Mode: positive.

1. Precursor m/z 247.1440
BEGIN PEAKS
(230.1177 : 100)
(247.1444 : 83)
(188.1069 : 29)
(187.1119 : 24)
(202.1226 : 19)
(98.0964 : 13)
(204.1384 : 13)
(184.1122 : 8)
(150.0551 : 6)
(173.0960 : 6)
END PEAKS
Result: The ion is C14H19N2O2+. Retention time: 266 s.
Assigned peaks: 247.1444 C14H19N2O2+ precursor | 230.1177 C14H16NO2+ loss of NH3 | 204.1384 C13H18NO+ loss of HNCO | 202.1226 C13H16NO+ loss of CH3NO | 188.1069 C12H14NO+ loss of C2H5NO | 187.1119 C13H15O+ loss of CH4N2O | 184.1122 C13H14N+ loss of CH5NO2 | 173.0960 C12H13O+ loss of C2H6N2O | 150.0551 C8H8NO2+ loss of C6H11N | 98.0964 C6H12N+

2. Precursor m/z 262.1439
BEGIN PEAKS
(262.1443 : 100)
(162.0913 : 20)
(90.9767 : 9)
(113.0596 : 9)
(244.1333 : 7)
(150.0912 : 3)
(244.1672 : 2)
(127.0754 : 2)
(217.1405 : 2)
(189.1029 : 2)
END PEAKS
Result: The ion is C15H20NO3+. Retention time: 282 s.
Assigned peaks: 262.1443 C15H20NO3+ precursor | 244.1333 C15H18NO2+ loss of H2O | 162.0913 C10H12NO+ | 150.0912 C9H12NO+ | 127.0754 C7H11O2+ | 113.0596 C6H9O2+

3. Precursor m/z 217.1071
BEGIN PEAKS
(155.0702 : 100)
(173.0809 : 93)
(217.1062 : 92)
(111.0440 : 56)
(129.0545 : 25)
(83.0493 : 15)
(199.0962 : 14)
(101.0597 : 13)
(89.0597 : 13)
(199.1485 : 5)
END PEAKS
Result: The ion is C10H17O5+. Retention time: 283 s.
Assigned peaks: 217.1062 C10H17O5+ precursor | 199.0962 C10H15O4+ loss of H2O | 173.0809 C8H13O4+ loss of C2H4O | 155.0702 C8H11O3+ loss of C2H6O2 | 129.0545 C6H9O3+ loss of C4H8O2 | 111.0440 C6H7O2+ | 101.0597 C5H9O2+ | 89.0597 C4H9O2+ | 83.0493 C5H7O+

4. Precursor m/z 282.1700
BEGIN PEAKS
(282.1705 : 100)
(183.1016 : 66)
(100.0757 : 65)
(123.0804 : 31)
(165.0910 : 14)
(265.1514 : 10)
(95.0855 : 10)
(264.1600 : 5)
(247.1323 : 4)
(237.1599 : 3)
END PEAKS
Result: The ion is C15H24NO4+. Retention time: 270 s.
Assigned peaks: 282.1705 C15H24NO4+ precursor | 264.1600 C15H22NO3+ loss of H2O | 247.1323 C15H19O3+ loss of H2O + NH3 | 183.1016 C10H15O3+ loss of C5H9NO | 165.0910 C10H13O2+ | 123.0804 C8H11O+ | 100.0757 C5H10NO+ | 95.0855 C7H11+

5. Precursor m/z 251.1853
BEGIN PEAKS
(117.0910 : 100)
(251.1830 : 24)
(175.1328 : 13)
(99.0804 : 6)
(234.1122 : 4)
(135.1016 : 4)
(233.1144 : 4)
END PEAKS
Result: Likely formula C12H26O5 ([M+H]+, ion C12H27O5+). Retention time: 276 s.
Assigned peaks: 251.1830 C12H27O5+ precursor | 175.1328 C9H19O3+ loss of C3H8O2 | 135.1016 C6H15O3+ | 117.0910 C6H13O2+ | 99.0804 C6H11O+
Chance of each structure for C12H26O5 [M+H]+: CC(O)COCC(C)OC(C)COCC(C)O 29% | Tetrapropylene glycol, CC(O)COC(C)COC(C)COC(C)CO 18% | CC(O)COC(C)COCC(C)OCC(C)O 17% | 1-[2-[2-(2-hydroxypropoxy)propoxy]propoxy]propan-2-ol, CC(O)COCC(C)OCC(C)OCC(C)O 9% | 3-[3-[3-(3-hydroxypropoxy)propoxy]propoxy]propan-1-ol, OCCCOCCCOCCCOCCCO 9% | not listed 18%

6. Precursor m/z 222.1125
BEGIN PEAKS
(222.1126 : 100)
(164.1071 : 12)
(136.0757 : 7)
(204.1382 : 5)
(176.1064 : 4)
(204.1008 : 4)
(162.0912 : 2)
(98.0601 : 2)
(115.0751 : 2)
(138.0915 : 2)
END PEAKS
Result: The ion is C12H16NO3+. Retention time: 278 s.
Assigned peaks: 222.1126 C12H16NO3+ precursor | 176.1064 C11H14NO+ loss of CH2O2 | 164.1071 C10H14NO+ loss of C2H2O2 | 162.0912 C10H12NO+ loss of C2H4O2 | 138.0915 C8H12NO+ loss of C4H4O2 | 136.0757 C8H10NO+ loss of C4H6O2 | 115.0751 C6H11O2+ | 98.0601 C5H8NO+

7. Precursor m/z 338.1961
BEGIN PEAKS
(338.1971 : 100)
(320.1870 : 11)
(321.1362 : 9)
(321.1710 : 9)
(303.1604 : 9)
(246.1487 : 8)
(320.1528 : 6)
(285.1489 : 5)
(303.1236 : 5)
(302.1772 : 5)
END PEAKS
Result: The ion is C18H28NO5+. Retention time: 274 s.
Assigned peaks: 338.1971 C18H28NO5+ precursor | 321.1710 C18H25O5+ loss of NH3 | 320.1870 C18H26NO4+ loss of H2O | 303.1604 C18H23O4+ loss of H2O + NH3 | 285.1489 C18H21O3+ loss of 2 H2O + NH3 | 246.1487 C15H20NO2+ loss of C3H8O3

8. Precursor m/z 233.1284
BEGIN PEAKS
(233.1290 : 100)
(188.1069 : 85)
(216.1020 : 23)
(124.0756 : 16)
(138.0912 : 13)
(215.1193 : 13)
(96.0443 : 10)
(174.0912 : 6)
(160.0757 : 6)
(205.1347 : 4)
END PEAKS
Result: The ion is C13H17N2O2+. Retention time: 275 s.
Assigned peaks: 233.1290 C13H17N2O2+ precursor | 216.1020 C13H14NO2+ loss of NH3 | 188.1069 C12H14NO+ loss of CH3NO | 174.0912 C11H12NO+ loss of C2H5NO | 160.0757 C10H10NO+ loss of C3H7NO | 138.0912 C8H12NO+ loss of C5H5NO | 124.0756 C7H10NO+ | 96.0443 C5H6NO+

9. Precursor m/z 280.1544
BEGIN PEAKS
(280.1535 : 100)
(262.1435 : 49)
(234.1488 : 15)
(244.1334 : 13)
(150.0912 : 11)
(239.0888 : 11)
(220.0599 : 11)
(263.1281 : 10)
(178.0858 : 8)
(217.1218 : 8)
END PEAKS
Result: The ion is C15H22NO4+. Retention time: 275 s.
Assigned peaks: 280.1535 C15H22NO4+ precursor | 263.1281 C15H19O4+ loss of NH3 | 262.1435 C15H20NO3+ loss of H2O | 244.1334 C15H18NO2+ loss of 2 H2O | 234.1488 C14H20NO2+ loss of CH2O2 | 217.1218 C14H17O2+ loss of CH5NO2 | 178.0858 C10H12NO2+ | 150.0912 C9H12NO+

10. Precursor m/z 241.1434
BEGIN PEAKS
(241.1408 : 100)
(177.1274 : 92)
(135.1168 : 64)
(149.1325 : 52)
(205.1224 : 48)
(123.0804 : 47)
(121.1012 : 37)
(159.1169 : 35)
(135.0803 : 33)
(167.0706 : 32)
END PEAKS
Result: Likely formula C13H20O4 ([M+H]+, ion C13H21O4+). Retention time: 278 s.
Assigned peaks: 241.1408 C13H21O4+ precursor | 205.1224 C13H17O2+ loss of 2 H2O | 177.1274 C12H17O+ loss of CH2O2 + H2O | 167.0706 C9H11O3+ loss of C4H10O | 159.1169 C12H15+ loss of CH6O4 | 149.1325 C11H17+ loss of C2H4O4 | 135.1168 C10H15+ | 135.0803 C9H11O+ | 123.0804 C8H11O+ | 121.1012 C9H13+

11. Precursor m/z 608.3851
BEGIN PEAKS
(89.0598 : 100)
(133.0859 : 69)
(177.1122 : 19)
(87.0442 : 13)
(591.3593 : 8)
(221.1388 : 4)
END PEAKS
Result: C26H54O14, [M+NH4]+: HO-PEG13-OH or an isomer (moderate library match). OCCOCCOCCOCCOCCOCCOCCOCCOCCOCCOCCOCCOCCO. Retention time: 278 s.
Assigned peaks: 221.1388 C10H21O5+ | 177.1122 C8H17O4+ | 133.0859 C6H13O3+ | 89.0598 C4H9O2+ | 87.0442 C4H7O2+

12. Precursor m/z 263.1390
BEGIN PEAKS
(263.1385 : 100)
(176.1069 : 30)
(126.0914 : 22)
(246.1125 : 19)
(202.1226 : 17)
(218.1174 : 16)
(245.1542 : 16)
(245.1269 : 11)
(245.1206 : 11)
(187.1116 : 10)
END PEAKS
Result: The ion is C14H19N2O3+. Retention time: 264 s.
Assigned peaks: 263.1385 C14H19N2O3+ precursor | 246.1125 C14H16NO3+ loss of NH3 | 218.1174 C13H16NO2+ loss of CH3NO | 202.1226 C13H16NO+ loss of CH3NO2 | 187.1116 C13H15O+ loss of CH4N2O2 | 176.1069 C11H14NO+ loss of C3H5NO2 | 126.0914 C7H12NO+

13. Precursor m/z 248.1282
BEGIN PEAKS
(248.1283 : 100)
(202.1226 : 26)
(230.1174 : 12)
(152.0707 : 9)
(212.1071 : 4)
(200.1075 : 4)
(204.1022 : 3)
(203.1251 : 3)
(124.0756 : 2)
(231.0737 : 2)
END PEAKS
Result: The ion is C14H18NO3+. Retention time: 269 s.
Assigned peaks: 248.1283 C14H18NO3+ precursor | 230.1174 C14H16NO2+ loss of H2O | 212.1071 C14H14NO+ loss of 2 H2O | 204.1022 C12H14NO2+ loss of C2H4O | 202.1226 C13H16NO+ loss of CH2O2 | 200.1075 C13H14NO+ loss of CH4O2 | 152.0707 C8H10NO2+ loss of C6H8O | 124.0756 C7H10NO+

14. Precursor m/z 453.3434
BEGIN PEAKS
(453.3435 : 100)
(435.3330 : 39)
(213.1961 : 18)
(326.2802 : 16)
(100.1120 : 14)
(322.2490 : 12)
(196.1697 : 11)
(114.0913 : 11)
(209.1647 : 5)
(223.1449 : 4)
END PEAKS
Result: Likely formula C24H44N4O4 ([M+H]+, ion C24H45N4O4+). Retention time: 278 s.
Assigned peaks: 453.3435 C24H45N4O4+ precursor | 435.3330 C24H43N4O3+ loss of H2O | 326.2802 C18H36N3O2+ | 322.2490 C18H32N3O2+ | 223.1449 C12H19N2O2+ | 213.1961 C12H25N2O+ | 209.1647 C12H21N2O+ | 196.1697 C12H22NO+ | 114.0913 C6H12NO+ | 100.1120 C6H14N+
Chance of each structure for C24H44N4O4 [M+H]+: O=C1CCCCCNC(=O)CCCCCNC(=O)CCCCC(=O)NCCCCCCN1 (in silico) 9% | O=C1CCCCC(=O)NCCCCCCNC(=O)CCCCC(=O)NCCCCCCN1 8% | O=C1CCCCCNC(=O)CCCCCNC(=O)CCCCCNC(=O)CCCCCN1 6% | not listed 77%

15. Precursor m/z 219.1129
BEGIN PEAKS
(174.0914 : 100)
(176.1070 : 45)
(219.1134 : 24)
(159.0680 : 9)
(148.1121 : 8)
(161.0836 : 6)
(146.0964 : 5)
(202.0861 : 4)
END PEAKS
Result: Likely formula C12H14N2O2 ([M+H]+, ion C12H15N2O2+). Retention time: 272 s.
Assigned peaks: 219.1134 C12H15N2O2+ precursor | 202.0861 C12H12NO2+ loss of NH3 | 176.1070 C11H14NO+ loss of HNCO | 174.0914 C11H12NO+ loss of CH3NO | 148.1121 C10H14N+ loss of C2HNO2 | 146.0964 C10H12N+ loss of C2H3NO2

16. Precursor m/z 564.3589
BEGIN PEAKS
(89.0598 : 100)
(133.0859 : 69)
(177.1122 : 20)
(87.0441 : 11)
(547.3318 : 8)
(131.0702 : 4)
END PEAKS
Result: dodecaethylene glycol, C24H50O13, [M+NH4]+, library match (level 2). SMILES C(COCCOCCOCCOCCOCCOCCO)OCCOCCOCCOCCOCCO. Retention time: 268 s.
Assigned peaks: 547.3318 C24H51O13+ loss of NH3 | 177.1122 C8H17O4+ | 133.0859 C6H13O3+ | 131.0702 C6H11O3+ | 89.0598 C4H9O2+ | 87.0441 C4H7O2+

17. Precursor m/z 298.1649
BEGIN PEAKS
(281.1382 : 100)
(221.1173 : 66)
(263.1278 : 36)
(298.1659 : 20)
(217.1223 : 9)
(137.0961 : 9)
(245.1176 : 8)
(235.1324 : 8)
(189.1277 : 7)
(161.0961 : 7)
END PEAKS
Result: The ion is C15H24NO5+. Retention time: 283 s.
Assigned peaks: 298.1659 C15H24NO5+ precursor | 281.1382 C15H21O5+ loss of NH3 | 263.1278 C15H19O4+ loss of H2O + NH3 | 245.1176 C15H17O3+ loss of 2 H2O + NH3 | 235.1324 C14H19O3+ loss of CH5NO2 | 221.1173 C13H17O3+ loss of C2H7NO2 | 217.1223 C14H17O2+ loss of CH7NO3 | 189.1277 C13H17O+ | 161.0961 C11H13O+ | 137.0961 C9H13O+

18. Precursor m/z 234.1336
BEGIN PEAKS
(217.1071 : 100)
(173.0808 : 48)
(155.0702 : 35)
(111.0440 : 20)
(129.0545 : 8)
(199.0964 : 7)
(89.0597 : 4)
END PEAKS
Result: The ion is C10H20NO5+. Retention time: 279 s.
Assigned peaks: 217.1071 C10H17O5+ loss of NH3 | 199.0964 C10H15O4+ loss of H2O + NH3 | 173.0808 C8H13O4+ loss of C2H7NO | 155.0702 C8H11O3+ loss of C2H9NO2 | 129.0545 C6H9O3+ | 111.0440 C6H7O2+ | 89.0597 C4H9O2+

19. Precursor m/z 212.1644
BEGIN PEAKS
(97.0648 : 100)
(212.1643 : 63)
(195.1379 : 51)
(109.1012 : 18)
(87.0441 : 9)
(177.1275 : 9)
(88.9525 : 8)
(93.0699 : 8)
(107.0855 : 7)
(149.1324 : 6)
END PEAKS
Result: The ion is C12H22NO2+. Retention time: 270 s.
Assigned peaks: 212.1643 C12H22NO2+ precursor | 195.1379 C12H19O2+ loss of NH3 | 177.1275 C12H17O+ loss of H2O + NH3 | 149.1324 C11H17+ loss of CH5NO2 | 109.1012 C8H13+ | 107.0855 C8H11+ | 97.0648 C6H9O+ | 93.0699 C7H9+ | 87.0441 C4H7O2+

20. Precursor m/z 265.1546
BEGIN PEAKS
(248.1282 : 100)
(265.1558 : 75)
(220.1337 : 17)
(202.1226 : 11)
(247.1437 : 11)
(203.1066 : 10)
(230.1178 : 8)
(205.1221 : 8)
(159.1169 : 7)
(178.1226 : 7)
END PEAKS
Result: The ion is C14H21N2O3+. Retention time: 270 s.
Assigned peaks: 265.1558 C14H21N2O3+ precursor | 248.1282 C14H18NO3+ loss of NH3 | 247.1437 C14H19N2O2+ loss of H2O | 230.1178 C14H16NO2+ loss of H2O + NH3 | 220.1337 C13H18NO2+ loss of CH3NO | 205.1221 C13H17O2+ loss of CH4N2O | 203.1066 C13H15O2+ loss of CH6N2O | 202.1226 C13H16NO+ loss of CH5NO2 | 178.1226 C11H16NO+ loss of C3H5NO2 | 159.1169 C12H15+

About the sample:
Source given for the study: environmental samples
Acquired on: Q Exactive
Study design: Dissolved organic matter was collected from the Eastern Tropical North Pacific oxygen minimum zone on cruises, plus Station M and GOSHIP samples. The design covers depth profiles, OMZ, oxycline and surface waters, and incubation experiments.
Run details: material: dissolved organic matter from seawater (PPL extract); method: C18 reverse phase, Q Exactive, positive ESI; extract: solid phase extraction (PPL), methanol
Study: Lab ETNP 2017 and 2018
Keywords: DOM, marine metabolomes
